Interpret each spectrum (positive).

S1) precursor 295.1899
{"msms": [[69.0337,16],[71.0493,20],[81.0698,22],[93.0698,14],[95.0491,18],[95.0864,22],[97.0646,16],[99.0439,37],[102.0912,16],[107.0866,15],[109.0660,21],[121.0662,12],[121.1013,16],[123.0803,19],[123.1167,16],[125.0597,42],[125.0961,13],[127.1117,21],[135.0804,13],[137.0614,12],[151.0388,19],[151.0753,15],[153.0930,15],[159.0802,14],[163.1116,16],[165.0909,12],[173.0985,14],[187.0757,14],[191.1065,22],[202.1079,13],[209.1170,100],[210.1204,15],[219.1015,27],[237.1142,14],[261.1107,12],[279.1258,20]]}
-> Composition C17H27O4+; not identified further. tR 2.2 min.
Peak formulas, by exact mass: 209.1170 C12H17O3+ | 191.1065 C12H15O2+ | 165.0909 C10H13O2+ | 163.1116 C11H15O+ | 159.0802 C11H11O+ | 151.0753 C9H11O2+ | 151.0388 C8H7O3+ | 127.1117 C8H15O+ | 125.0597 C7H9O2+ | 123.1167 C9H15+ | 121.0662 C8H9O+ | 109.0660 C7H9O+ | 107.0866 C8H11+ | 99.0439 C5H7O2+ | 97.0646 C6H9O+ | 95.0864 C7H11+ | 95.0491 C6H7O+ | 93.0698 C7H9+ | 81.0698 C6H9+ | 71.0493 C4H7O+ | 69.0337 C4H5O+

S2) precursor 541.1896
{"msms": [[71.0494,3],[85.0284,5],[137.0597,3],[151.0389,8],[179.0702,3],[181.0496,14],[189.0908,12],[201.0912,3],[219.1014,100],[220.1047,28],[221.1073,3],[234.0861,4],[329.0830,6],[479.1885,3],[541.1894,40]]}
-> C23H34NaO13+; most likely C23H34O13 as [M+Na]+. No structure assigned. tR 2.3 min.
Peak formulas, by exact mass: 541.1894 C23H34NaO13+ (precursor) | 329.0830 C12H18NaO9+ | 219.1014 C13H15O3+ | 189.0908 C12H13O2+ | 181.0496 C9H9O4+ | 151.0389 C8H7O3+ | 85.0284 C4H5O2+

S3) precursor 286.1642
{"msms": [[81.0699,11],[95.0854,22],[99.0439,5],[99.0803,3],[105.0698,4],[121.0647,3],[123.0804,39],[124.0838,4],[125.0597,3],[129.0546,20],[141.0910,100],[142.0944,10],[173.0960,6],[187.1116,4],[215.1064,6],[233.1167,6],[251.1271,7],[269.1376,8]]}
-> C14H24NO5+; most likely C14H20O5 as [M+NH4]+. No structure assigned. tR 2.3 min.
Ranked candidates for C14H20O5 [M+NH4]+: CC1(C2CCC(C3(C)CCC(=O)O3)O2)CCC(=O)O1, p=10% | not listed, p=90%
Peak formulas, by exact mass: 269.1376 C14H21O5+ | 251.1271 C14H19O4+ | 233.1167 C14H17O3+ | 215.1064 C14H15O2+ | 173.0960 C12H13O+ | 141.0910 C8H13O2+ | 129.0546 C6H9O3+ | 99.0439 C5H7O2+ | 95.0854 C7H11+ | 81.0699 C6H9+

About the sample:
Organism: Homo sapiens
Acquired on: Q Exactive
Preparation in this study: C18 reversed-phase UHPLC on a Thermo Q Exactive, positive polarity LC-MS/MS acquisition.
Sample: method: C18 RP-UHPLC, positive mode, Q Exactive; material: feces
Project: ONR HumanStudy
Tags: Sleep
